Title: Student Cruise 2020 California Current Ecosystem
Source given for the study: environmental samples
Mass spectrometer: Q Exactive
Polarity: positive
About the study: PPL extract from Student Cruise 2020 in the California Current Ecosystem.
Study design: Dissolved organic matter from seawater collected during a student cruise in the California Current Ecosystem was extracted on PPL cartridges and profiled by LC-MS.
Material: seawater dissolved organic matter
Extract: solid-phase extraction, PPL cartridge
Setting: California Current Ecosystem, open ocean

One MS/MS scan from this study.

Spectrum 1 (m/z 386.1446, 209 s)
259.0971	38	C15H15O4+ (C2H9NO5 lost)
277.1079	33	C15H17O5+ (C2H7NO4 lost)
283.1754	71
287.0922	34	C16H15O5+ (CH9NO4 lost)
287.1284	48
305.1024	63	C16H17O6+ (CH7NO3 lost)
305.1391	42
323.1133	53	C16H19O7+ (CH5NO2 lost)
333.0972	60
333.1344	73
351.1083	100	C17H19O8+ (H2O + NH3 lost)
351.1451	65
369.1191	62	C17H21O9+ (NH3 lost)
369.1565	34

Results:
1 (386.1446): Composition C17H24NO9+; not identified further. (p = 0.97)
